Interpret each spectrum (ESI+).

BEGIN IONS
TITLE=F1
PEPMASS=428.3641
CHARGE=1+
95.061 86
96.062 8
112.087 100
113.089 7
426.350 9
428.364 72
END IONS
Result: Ion C27H46N3O+, likely [M+H]+ of C27H45N3O; structure open. RT = 7.1 min.
Chance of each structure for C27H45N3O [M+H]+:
histamine-C22:3, CCC=CCC=CCC=CCCCCCCCCCCCC(=O)NCCc1ncc[nH]1, p=0.30
something else, p=0.70
Peak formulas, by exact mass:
95.061 C5H7N2+
112.087 C5H10N3+
428.364 precursor

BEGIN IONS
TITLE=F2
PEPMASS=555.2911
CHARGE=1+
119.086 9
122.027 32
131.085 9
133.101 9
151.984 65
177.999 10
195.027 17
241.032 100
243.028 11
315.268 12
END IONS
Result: C28H47N2O5S2+ fits the precursor and fragments; [M+H]+ of C28H46N2O5S2. Structure not assigned. RT = 7.1 min.
Peak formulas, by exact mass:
119.086 C9H11+
122.027 C3H8NO2S+
131.085 C10H11+
133.101 C10H13+
151.984 C3H6NO2S2+
177.999 C5H8NO2S2+
195.027 C13H7S+
315.268 C22H35O+

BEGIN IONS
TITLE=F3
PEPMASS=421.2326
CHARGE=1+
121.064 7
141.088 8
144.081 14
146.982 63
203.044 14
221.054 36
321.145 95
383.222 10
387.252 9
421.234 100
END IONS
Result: Ion C18H39NaO7P+, likely [M+Na]+ of C18H39O7P; structure open. RT = 7.3 min.
Chance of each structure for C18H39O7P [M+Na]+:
Tri(butoxyethyl)phosphate, CCCCOCCOP(=O)(OCCOCCCC)OCCOCCCC, p=0.17
something else, p=0.83
Peak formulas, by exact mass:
121.064 C8H9O+
141.088 C6H14NaO2+
146.982 C2H5NaO4P+
203.044 C6H13NaO4P+
321.145 C12H27NaO6P+
383.222 C17H36O7P+ (CH3Na lost)
421.234 precursor

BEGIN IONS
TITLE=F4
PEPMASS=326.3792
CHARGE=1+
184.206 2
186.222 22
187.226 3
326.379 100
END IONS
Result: Didecyl-dimethylammonium, CCCCCCCCCC[N+](C)(C)CCCCCCCCCC or a close isomer (C22H48N, [M]+). RT = 7.4 min.
Chance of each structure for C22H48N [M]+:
Didecyl-dimethylammonium, CCCCCCCCCC[N+](C)(C)CCCCCCCCCC, p=0.96
something else, p=0.04
Peak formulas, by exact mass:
184.206 C12H26N+
186.222 C12H28N+
326.379 precursor

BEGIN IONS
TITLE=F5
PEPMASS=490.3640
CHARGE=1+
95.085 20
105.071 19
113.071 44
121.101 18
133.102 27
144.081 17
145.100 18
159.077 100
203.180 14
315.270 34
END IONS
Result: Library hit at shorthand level: FA 22:4 amide of citrulline | C28H47N3O4 | [M+H]+. RT = 7.6 min.
Peak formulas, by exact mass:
95.085 C7H11+
113.071 C5H9N2O+
121.101 C9H13+
133.102 C10H13+
159.077 C6H11N2O3+
203.180 C15H23+
315.270 C22H35O+

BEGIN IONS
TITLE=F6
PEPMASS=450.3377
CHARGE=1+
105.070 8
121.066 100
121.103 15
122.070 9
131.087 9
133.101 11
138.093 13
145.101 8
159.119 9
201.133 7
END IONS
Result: The ion is C30H44NO2+. RT = 7.6 min.
Peak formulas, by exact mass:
105.070 C8H9+
121.066 C8H9O+
131.087 C10H11+
133.101 C10H13+
145.101 C11H13+

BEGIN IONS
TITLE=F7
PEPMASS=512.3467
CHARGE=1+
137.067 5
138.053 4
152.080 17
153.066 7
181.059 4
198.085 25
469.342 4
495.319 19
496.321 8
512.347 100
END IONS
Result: Ion C28H47N3NaO4+, likely [M+Na]+ of C28H47N3O4; structure open. RT = 7.6 min.
Peak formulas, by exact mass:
138.053 C5H9NNaO2+
152.080 C5H11N3NaO+
153.066 C7H9N2O2+
181.059 C6H10N2NaO3+
198.085 C6H13N3NaO3+
469.342 C27H46N2NaO3+ (HNCO lost)
495.319 C28H44N2NaO4+ (NH3 lost)
512.347 precursor

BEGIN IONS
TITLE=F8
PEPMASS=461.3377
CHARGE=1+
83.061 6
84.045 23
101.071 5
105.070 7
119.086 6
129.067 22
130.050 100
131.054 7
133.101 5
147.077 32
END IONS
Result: Lipid FA 22:4 amide of glutamine (C27H44N2O4, [M+H]+), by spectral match. RT = 7.7 min.
Peak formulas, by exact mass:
83.061 C4H7N2+
84.045 C4H6NO+
101.071 C4H9N2O+
105.070 C8H9+
119.086 C9H11+
129.067 C5H9N2O2+
130.050 C5H8NO3+
133.101 C10H13+
147.077 C5H11N2O3+

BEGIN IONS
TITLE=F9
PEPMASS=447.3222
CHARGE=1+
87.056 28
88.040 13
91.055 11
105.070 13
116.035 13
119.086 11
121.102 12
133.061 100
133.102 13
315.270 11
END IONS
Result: FA 22:4 amide of asparagine, C26H42N2O4, [M+H]+ (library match). The chain is known only by its carbons and double bonds. RT = 7.8 min.
Peak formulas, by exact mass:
87.056 C3H7N2O+
88.040 C3H6NO2+
91.055 C7H7+
105.070 C8H9+
116.035 C4H6NO3+
119.086 C9H11+
121.102 C9H13+
133.061 C4H9N2O3+
133.102 C10H13+
315.270 C22H35O+

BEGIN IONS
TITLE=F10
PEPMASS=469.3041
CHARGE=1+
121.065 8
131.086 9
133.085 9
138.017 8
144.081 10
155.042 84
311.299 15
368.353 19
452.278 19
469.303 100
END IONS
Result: Ion C26H42N2NaO4+, likely [M+Na]+ of C26H42N2O4; structure open. Likely class: Carboxylic acids and derivatives. This ion alone may not settle the call. RT = 7.8 min.
Peak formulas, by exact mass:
121.065 C8H9O+
131.086 C10H11+
138.017 C4H5NNaO3+
144.081 C10H10N+
155.042 C4H8N2NaO3+
452.278 C26H39NNaO4+ (NH3 lost)
469.303 precursor

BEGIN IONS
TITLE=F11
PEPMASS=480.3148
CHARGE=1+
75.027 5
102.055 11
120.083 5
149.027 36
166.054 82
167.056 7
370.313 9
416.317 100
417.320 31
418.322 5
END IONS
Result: Ion C27H46NO4S+, likely [M+H]+ of C27H45NO4S; structure open. Likely class: Carboxylic acids and derivatives. RT = 7.8 min.
Peak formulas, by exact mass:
75.027 C3H7S+
102.055 C4H8NO2+
149.027 C5H9O3S+
166.054 C5H12NO3S+
416.317 C26H42NO3+ (CH4OS lost)

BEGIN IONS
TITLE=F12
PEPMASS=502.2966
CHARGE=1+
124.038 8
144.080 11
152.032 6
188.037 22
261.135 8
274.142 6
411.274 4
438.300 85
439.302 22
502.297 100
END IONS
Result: Ion C27H45NNaO4S+, likely [M+Na]+ of C27H45NO4S; structure open. This ion alone may not settle the call. RT = 7.8 min.
Peak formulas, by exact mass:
124.038 C4H7NNaO2+
152.032 C5H7NNaO3+
188.037 C7H10NO3S+
274.142 C14H21NNaO3+
411.274 C27H39OS+ (H6NNaO3 lost)
438.300 C26H41NNaO3+ (CH4OS lost)
502.297 precursor

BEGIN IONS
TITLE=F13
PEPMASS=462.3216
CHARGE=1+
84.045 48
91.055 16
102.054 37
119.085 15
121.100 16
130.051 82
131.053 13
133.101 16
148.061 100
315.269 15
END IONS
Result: Ion C27H44NO5+, likely [M+H]+ of C27H43NO5; structure open. Likely class: Carboxylic acids and derivatives. RT = 7.9 min.
Peak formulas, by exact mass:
84.045 C4H6NO+
91.055 C7H7+
102.054 C4H8NO2+
119.085 C9H11+
130.051 C5H8NO3+
133.101 C10H13+
148.061 C5H10NO4+
315.269 C22H35O+

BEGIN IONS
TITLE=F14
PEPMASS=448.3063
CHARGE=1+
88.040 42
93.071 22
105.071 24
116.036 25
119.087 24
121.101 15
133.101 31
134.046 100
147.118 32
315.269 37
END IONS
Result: FA 22:4 amide of aspartic acid, C26H41NO5, [M+H]+ (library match). RT = 7.9 min.
Peak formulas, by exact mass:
88.040 C3H6NO2+
93.071 C7H9+
105.071 C8H9+
119.087 C9H11+
121.101 C9H13+
133.101 C10H13+
134.046 C4H8NO4+
147.118 C11H15+
315.269 C22H35O+

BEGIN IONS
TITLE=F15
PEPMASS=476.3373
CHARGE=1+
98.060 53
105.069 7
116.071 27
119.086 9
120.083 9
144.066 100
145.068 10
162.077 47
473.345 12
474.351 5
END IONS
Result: Lipid FA 22:4 amide of aminoadipate (C28H45NO5, [M+H]+), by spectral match. RT = 7.9 min.
Peak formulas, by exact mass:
98.060 C5H8NO+
105.069 C8H9+
116.071 C5H10NO2+
119.086 C9H11+
144.066 C6H10NO3+
162.077 C6H12NO4+

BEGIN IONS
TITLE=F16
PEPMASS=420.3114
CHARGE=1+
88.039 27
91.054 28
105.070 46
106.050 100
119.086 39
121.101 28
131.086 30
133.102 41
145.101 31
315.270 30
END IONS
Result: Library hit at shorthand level: FA 22:4 amide of serine | C25H41NO4 | [M+H]+. RT = 8.0 min.
Peak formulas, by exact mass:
88.039 C3H6NO2+
91.054 C7H7+
105.070 C8H9+
106.050 C3H8NO3+
119.086 C9H11+
121.101 C9H13+
131.086 C10H11+
133.102 C10H13+
145.101 C11H13+
315.270 C22H35O+

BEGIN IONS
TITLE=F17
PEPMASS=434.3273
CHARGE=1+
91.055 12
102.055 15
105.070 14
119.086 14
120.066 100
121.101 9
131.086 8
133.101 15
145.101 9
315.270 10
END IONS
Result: Ion C26H44NO4+, likely [M+H]+ of C26H43NO4; structure open. RT = 8.0 min.
Peak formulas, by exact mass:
91.055 C7H7+
102.055 C4H8NO2+
105.070 C8H9+
119.086 C9H11+
120.066 C4H10NO3+
121.101 C9H13+
131.086 C10H11+
133.101 C10H13+
145.101 C11H13+
315.270 C22H35O+

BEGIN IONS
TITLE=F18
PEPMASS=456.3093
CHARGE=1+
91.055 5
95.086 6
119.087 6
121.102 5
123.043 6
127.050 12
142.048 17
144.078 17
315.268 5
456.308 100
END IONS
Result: Ion C26H43NNaO4+, likely [M+Na]+ of C26H43NO4; structure open. This ion alone may not settle the call. RT = 8.0 min.
Peak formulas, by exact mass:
91.055 C7H7+
95.086 C7H11+
119.087 C9H11+
121.102 C9H13+
123.043 C7H7O2+
142.048 C4H9NNaO3+
144.078 C8H11NNa+
456.308 precursor

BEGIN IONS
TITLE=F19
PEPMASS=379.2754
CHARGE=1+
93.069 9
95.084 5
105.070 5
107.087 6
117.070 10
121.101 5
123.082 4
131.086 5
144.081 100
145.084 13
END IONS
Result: Ion C25H35N2O+, likely [M+H]+ of C25H34N2O; structure open. RT = 8.0 min.
Peak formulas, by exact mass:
93.069 C7H9+
105.070 C8H9+
107.087 C8H11+
117.070 C9H9+
121.101 C9H13+
131.086 C10H11+
144.081 C10H10N+

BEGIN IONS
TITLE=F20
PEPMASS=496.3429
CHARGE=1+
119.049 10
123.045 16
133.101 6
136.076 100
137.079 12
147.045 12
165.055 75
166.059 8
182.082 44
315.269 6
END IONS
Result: Ion C31H46NO4+, likely [M+H]+ of C31H45NO4; structure open. RT = 8.2 min.
Peak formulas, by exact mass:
119.049 C8H7O+
123.045 C7H7O2+
133.101 C10H13+
136.076 C8H10NO+
147.045 C9H7O2+
165.055 C9H9O3+
182.082 C9H12NO3+
315.269 C22H35O+

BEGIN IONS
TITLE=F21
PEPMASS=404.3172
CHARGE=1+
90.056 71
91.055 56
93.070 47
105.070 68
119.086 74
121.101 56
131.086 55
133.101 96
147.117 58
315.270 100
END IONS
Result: Lipid FA 22:4 amide of alanine (C25H41NO3, [M+H]+), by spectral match. RT = 8.4 min.
Peak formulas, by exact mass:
90.056 C3H8NO2+
91.055 C7H7+
93.070 C7H9+
105.070 C8H9+
119.086 C9H11+
121.101 C9H13+
131.086 C10H11+
133.101 C10H13+
147.117 C11H15+
315.270 C22H35O+ (C3H7NO2 lost)

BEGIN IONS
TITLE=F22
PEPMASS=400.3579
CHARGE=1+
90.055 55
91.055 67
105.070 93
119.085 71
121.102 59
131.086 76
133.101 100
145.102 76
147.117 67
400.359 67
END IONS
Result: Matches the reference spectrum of *NCCCCC with * = one 22:5 acyl chain: C27H45NO, ion [M+H]+. Double-bond position and branching are not determined. RT = 8.4 min.
Peak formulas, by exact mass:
91.055 C7H7+
105.070 C8H9+
119.085 C9H11+
121.102 C9H13+
131.086 C10H11+
133.101 C10H13+
145.102 C11H13+
147.117 C11H15+
400.359 precursor

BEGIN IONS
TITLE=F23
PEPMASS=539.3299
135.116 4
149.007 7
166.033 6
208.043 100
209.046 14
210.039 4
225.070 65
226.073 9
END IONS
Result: Not annotated. RT = 8.5 min

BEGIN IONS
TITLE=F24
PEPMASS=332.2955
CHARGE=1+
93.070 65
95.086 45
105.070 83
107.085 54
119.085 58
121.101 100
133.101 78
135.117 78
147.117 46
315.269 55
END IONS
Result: The ion is C22H38NO+. RT = 8.6 min.
Peak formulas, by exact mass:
93.070 C7H9+
95.086 C7H11+
105.070 C8H9+
107.085 C8H11+
119.085 C9H11+
121.101 C9H13+
133.101 C10H13+
135.117 C10H15+
147.117 C11H15+
315.269 C22H35O+ (NH3 lost)

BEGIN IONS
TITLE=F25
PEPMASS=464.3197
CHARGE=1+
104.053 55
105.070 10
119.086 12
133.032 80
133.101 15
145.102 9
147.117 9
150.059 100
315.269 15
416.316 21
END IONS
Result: Ion C27H46NO3S+, likely [M+H]+ of C27H45NO3S; structure open. RT = 8.6 min.
Peak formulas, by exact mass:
104.053 C4H10NS+
105.070 C8H9+
119.086 C9H11+
133.032 C5H9O2S+
133.101 C10H13+
145.102 C11H13+
147.117 C11H15+
150.059 C5H12NO2S+
315.269 C22H35O+
416.316 C26H42NO3+ (CH4S lost)

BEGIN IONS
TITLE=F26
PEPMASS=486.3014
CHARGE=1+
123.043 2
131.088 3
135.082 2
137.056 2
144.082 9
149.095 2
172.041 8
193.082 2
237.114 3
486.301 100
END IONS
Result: Ion C27H45NNaO3S+, likely [M+Na]+ of C27H45NO3S; structure open. Likely class: Carboxylic acids and derivatives. This ion alone may not settle the call. RT = 8.6 min.
Peak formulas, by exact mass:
144.082 C10H10N+
486.301 precursor

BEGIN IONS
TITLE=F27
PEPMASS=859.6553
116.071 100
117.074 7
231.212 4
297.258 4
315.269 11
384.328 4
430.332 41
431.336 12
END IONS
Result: No confident match or formula. RT = 8.7 min

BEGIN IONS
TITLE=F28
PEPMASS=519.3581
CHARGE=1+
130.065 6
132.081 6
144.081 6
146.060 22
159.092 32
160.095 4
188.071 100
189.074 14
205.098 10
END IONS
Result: Ion formula probably C33H47N2O3+. RT = 8.7 min.
Peak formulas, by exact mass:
130.065 C9H8N+
132.081 C9H10N+
144.081 C10H10N+
146.060 C9H8NO+
159.092 C10H11N2+
188.071 C11H10NO2+
205.098 C11H13N2O2+

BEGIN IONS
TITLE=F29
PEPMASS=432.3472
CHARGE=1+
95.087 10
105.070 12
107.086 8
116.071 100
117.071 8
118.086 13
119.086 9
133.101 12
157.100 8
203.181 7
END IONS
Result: Tentative: FA 22:4 amide of valine (C27H45NO3, [M+H]+). RT = 8.8 min.
Peak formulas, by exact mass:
105.070 C8H9+
107.086 C8H11+
116.071 C5H10NO2+
118.086 C5H12NO2+
119.086 C9H11+
133.101 C10H13+

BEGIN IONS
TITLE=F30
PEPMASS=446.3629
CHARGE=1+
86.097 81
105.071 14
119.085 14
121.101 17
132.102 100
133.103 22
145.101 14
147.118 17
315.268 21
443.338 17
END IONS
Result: [M+H]+ of FA 22:4 amide of leucine, C28H47NO3; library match, given at the level the spectrum supports. RT = 8.8 min.
Peak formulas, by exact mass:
86.097 C5H12N+
105.071 C8H9+
119.085 C9H11+
121.101 C9H13+
132.102 C6H14NO2+
145.101 C11H13+
147.118 C11H15+
315.268 C22H35O+

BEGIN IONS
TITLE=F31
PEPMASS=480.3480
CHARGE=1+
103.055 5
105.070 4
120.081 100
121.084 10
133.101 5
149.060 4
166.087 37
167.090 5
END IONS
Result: Ion C31H46NO3+, likely [M+H]+ of C31H45NO3; structure open. RT = 8.9 min.
Peak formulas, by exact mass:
103.055 C8H7+
105.070 C8H9+
120.081 C8H10N+
133.101 C10H13+
149.060 C9H9O2+
166.087 C9H12NO2+

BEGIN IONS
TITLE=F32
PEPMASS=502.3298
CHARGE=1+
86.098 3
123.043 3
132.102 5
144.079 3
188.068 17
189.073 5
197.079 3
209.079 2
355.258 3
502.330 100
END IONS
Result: Ion C31H45NNaO3+, likely [M+Na]+ of C31H45NO3; structure open. This ion alone may not settle the call. RT = 8.9 min.
Peak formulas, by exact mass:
132.102 C6H14NO2+
144.079 C8H11NNa+
188.068 C9H11NNaO2+
502.330 precursor

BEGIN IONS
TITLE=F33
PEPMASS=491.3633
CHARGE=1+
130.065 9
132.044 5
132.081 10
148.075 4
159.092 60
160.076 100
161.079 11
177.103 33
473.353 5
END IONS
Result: Ion C32H47N2O2+, likely [M+H]+ of C32H46N2O2; structure open. Likely class: Indoles and derivatives. RT = 9.0 min.
Peak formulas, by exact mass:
130.065 C9H8N+
132.044 C8H6NO+
132.081 C9H10N+
148.075 C9H10NO+
159.092 C10H11N2+
160.076 C10H10NO+
177.103 C10H13N2O+
473.353 C32H45N2O+ (H2O lost)

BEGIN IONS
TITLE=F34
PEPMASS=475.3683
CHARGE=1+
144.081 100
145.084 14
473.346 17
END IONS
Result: Ion C32H47N2O+, likely [M+H]+ of C32H46N2O; structure open. RT = 9.3 min.
Peak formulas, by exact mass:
144.081 C10H10N+

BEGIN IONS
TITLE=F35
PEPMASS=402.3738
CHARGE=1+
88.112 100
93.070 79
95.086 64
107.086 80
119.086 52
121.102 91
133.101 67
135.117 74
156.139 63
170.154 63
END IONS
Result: The ion is C27H48NO+. RT = 9.5 min.
Peak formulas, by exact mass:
88.112 C5H14N+
93.070 C7H9+
95.086 C7H11+
107.086 C8H11+
119.086 C9H11+
121.102 C9H13+
133.101 C10H13+
135.117 C10H15+
156.139 C9H18NO+
170.154 C10H20NO+

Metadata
Acquired on: maXis
Sample metadata: material: synthetic N-acyl amide mixture from C22:4 fatty acid; method: LC-MS/MS positive mode, maXis Q-ToF; run type: standard
Study: Synthetic mixtures of acyl amides
